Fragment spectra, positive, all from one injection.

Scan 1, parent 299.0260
> {84.958, 6.8}
> {92.051, 9.2}
> {93.034, 7.0} <C6H5O+>
> {100.073, 6.5}
> {108.043, 6.8}
> {113.091, 7.0}
> {116.027, 21.4} <C3H6N3S+>
> {118.024, 7.3}
> {120.042, 33.1} <C5H4N4+•>
> {136.036, 25.8}
> {136.067, 6.8}
> {148.051, 43.9} <C7H6N3O+>
> {178.974, 6.5}
> {181.101, 6.0}
> {182.119, 6.5}
> {184.006, 75.0} <C7H6NO3S+>
> {221.046, 8.1}
> {231.052, 16.0} <C10H7N4O3+ (H4S2 lost)>
> {233.044, 7.3}
> {233.899, 7.6}
> {238.095, 7.6}
> {249.063, 12.2}
> {254.144, 6.2}
> {280.079, 6.2}
> {280.847, 6.8}
> {288.108, 8.4}
> {297.096, 8.9}
> {299.025, 100.0} <precursor>
Call: Ion C10H11N4O3S2+, likely [M+H]+ of C10H10N4O3S2; structure open. Likely class: Benzene and substituted derivatives. Retention time: 162 s.
Structure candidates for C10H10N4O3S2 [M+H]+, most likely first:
- Cc1nnc(NS(=O)(=O)c2ccc(NC=O)cc2)s1 (in silico): 0.13
- 4-[(5-methyl-1,3,4-thiadiazol-2-yl)sulfamoyl]benzamide, Cc1nnc(NS(=O)(=O)c2ccc(C(N)=O)cc2)s1: 0.05
- not listed: 0.82

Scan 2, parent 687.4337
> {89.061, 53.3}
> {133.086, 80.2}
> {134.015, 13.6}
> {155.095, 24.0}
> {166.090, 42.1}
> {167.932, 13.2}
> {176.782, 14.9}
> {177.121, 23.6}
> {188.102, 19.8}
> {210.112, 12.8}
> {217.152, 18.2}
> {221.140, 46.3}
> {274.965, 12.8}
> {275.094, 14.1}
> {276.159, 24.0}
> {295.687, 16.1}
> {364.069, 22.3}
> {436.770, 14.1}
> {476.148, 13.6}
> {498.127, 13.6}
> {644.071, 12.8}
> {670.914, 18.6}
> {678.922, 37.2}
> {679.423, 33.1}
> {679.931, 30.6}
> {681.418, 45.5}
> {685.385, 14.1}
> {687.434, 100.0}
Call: No annotation. Retention time: 223 s.

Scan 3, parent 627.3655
> {325.176, 100.0} <C19H26NaO3+>
> {326.180, 21.5}
> {327.194, 11.0}
> {343.188, 5.1}
> {624.035, 3.2}
> {627.365, 15.8} <precursor>
Call: The ion is C38H52NaO6+. Retention time: 239 s.

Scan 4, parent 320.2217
> {121.097, 4.7}
> {135.079, 4.9} <C9H11O+>
> {141.068, 5.3}
> {142.131, 5.5}
> {151.070, 5.5}
> {151.086, 5.9}
> {157.103, 9.2}
> {162.094, 12.6}
> {168.096, 6.9}
> {171.130, 6.3}
> {173.095, 5.5} <C12H13O+>
> {187.071, 5.1}
> {199.148, 6.7} <C15H19+>
> {202.136, 6.9}
> {217.963, 6.3}
> {221.127, 4.9}
> {225.129, 6.1}
> {227.133, 5.3}
> {257.195, 5.1}
> {267.171, 14.9}
> {273.215, 9.8}
> {279.126, 5.5}
> {287.191, 4.9}
> {300.144, 4.9}
> {303.160, 6.7}
> {303.196, 100.0} <C19H27O3+ (NH3 lost)>
> {304.199, 33.4}
> {311.133, 5.3}
Call: The ion is C19H30NO3+. Retention time: 240 s.
Structure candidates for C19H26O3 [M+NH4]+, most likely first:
- 4-Androsten-11beta-ol-3,17-dione, CC12CC(O)C3C(CCC4=CC(=O)CCC43C)C1CCC2=O: 0.35
- CC1CC2=CC(=O)CC(O)C2C2CCC3(C)C(=O)CCC3C12: 0.12
- 19-hydroxyandrost-4-ene-3,17-dione, CC12CCC3C(CCC4=CC(=O)CCC43CO)C1CCC2=O: 0.10
- not listed: 0.43

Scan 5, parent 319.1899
> {119.089, 6.2}
> {133.066, 7.3}
> {145.100, 11.1}
> {148.950, 7.9}
> {157.097, 5.7}
> {165.126, 6.5}
> {182.163, 7.6}
> {184.124, 5.2}
> {185.134, 6.8}
> {197.132, 14.1} <C15H17+>
> {214.041, 8.2}
> {215.181, 7.3}
> {227.184, 7.6}
> {229.155, 7.9}
> {243.205, 8.7}
> {244.093, 9.8}
> {245.196, 6.2}
> {247.070, 7.1}
> {255.170, 15.2}
> {256.178, 7.9}
> {258.151, 9.5}
> {273.184, 100.0} <C18H25O2+ (CH2O2 lost)>
> {285.694, 9.5}
> {291.195, 8.4} <C18H27O3+ (CO lost)>
> {297.106, 8.4}
> {300.985, 7.3}
> {306.673, 7.6}
> {309.149, 8.2}
Call: The ion is C19H27O4+. Retention time: 250 s.

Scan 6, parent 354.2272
> {103.068, 10.6}
> {117.068, 7.4}
> {131.082, 10.6}
> {157.103, 13.8}
> {162.047, 6.7}
> {173.136, 15.7}
> {183.099, 10.3}
> {185.097, 9.3} <C13H13O+>
> {185.129, 8.7}
> {186.137, 10.3}
> {195.110, 9.0}
> {197.134, 7.7}
> {211.058, 7.7}
> {215.144, 8.7}
> {229.158, 17.9} <C16H21O+>
> {233.116, 8.7}
> {238.168, 13.1}
> {255.173, 40.4} <C18H23O+ (CH9NO4 lost)>
> {261.061, 6.7}
> {273.185, 100.0} <C18H25O2+ (CH7NO3 lost)>
> {274.189, 20.5}
> {275.191, 9.6}
> {295.158, 6.7}
> {313.030, 7.4}
> {320.120, 7.7}
> {332.932, 7.7}
> {337.200, 26.6} <C19H29O5+ (NH3 lost)>
> {354.226, 50.3} <precursor>
Call: The ion is C19H32NO5+. Retention time: 250 s.

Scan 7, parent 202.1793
> {95.085, 2.8} <C7H11+>
> {130.023, 1.8}
> {136.928, 2.1}
> {151.999, 4.0}
> {161.954, 2.5}
> {174.185, 32.3} <C10H24NO+ (CO lost)>
> {184.138, 2.2}
> {184.169, 24.4} <C11H22NO+ (H2O lost)>
> {184.203, 3.3}
> {186.110, 3.2}
> {202.179, 100.0} <precursor>
Call: Ion C11H24NO2+, likely [M+H]+ of C11H23NO2; structure open. Retention time: 262 s.
Structure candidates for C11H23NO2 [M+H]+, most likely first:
- CCCCCCCCN(C=O)CCO (in silico): 0.18
- not listed: 0.82

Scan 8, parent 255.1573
> {89.058, 8.4}
> {109.102, 7.3}
> {121.098, 6.7}
> {125.096, 7.0} <C8H13O+>
> {136.084, 7.8}
> {151.070, 8.1}
> {151.096, 6.5} <C6H15O4+>
> {151.145, 5.7}
> {152.152, 5.7}
> {166.067, 7.3}
> {167.103, 6.7}
> {181.082, 11.9}
> {183.913, 8.1}
> {185.079, 7.8}
> {191.138, 8.6}
> {193.141, 5.9}
> {195.136, 100.0} <C10H20NaO2+ (C2H4O2 lost)>
> {196.142, 15.6}
> {203.031, 5.7}
> {203.942, 8.1}
> {212.134, 7.0}
> {214.928, 5.7}
> {216.014, 5.9}
> {236.967, 10.0}
> {237.212, 8.9}
> {239.157, 8.1}
> {243.936, 7.6}
> {255.157, 71.1} <precursor>
Call: The ion is C12H24NaO4+. Retention time: 269 s.

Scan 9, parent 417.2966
> {106.049, 39.7} <C3H8NO3+>
> {116.033, 7.7}
> {135.118, 7.8} <C10H15+>
> {145.060, 26.0} <C5H9N2O3+>
> {163.071, 21.2} <C5H11N2O4+>
> {164.076, 5.1}
> {177.162, 3.9}
> {178.171, 4.1}
> {189.060, 4.1}
> {199.167, 20.7}
> {221.137, 6.3}
> {221.200, 3.8}
> {237.220, 16.9} <C16H29O+>
> {238.226, 3.9}
> {266.249, 16.2}
> {277.211, 4.0}
> {284.259, 12.2} <C17H34NO2+>
> {293.207, 3.9}
> {294.243, 6.2} <C18H32NO2+>
> {312.253, 100.0} <C18H34NO3+>
> {313.256, 26.2}
> {328.206, 3.8}
> {381.268, 10.5}
> {399.284, 61.6} <C21H39N2O5+ (H2O lost)>
> {400.289, 14.7}
> {414.743, 7.4}
> {415.267, 28.3}
> {417.292, 16.3} <precursor>
Call: Ion C21H41N2O6+, likely [M+H]+ of C21H40N2O6; structure open. Retention time: 338 s.
Structure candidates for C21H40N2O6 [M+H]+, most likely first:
- CCCCCCCCCCCCCC(O)CC(=O)NCC(=O)NC(CO)C(=O)O (in silico): 0.20
- CC(C)CCCCCCCCCCC(O)CC(=O)NCC(=O)NC(CO)C(=O)O (in silico): 0.04
- not listed: 0.76

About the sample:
Source: Homo sapiens
Instrument: maXis impact HD
Material: stool (fecal swab)
Method: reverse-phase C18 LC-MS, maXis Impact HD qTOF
Extract: 90% ethanol-water
Title: American Gut Phase 1 - Metabolomics
Repository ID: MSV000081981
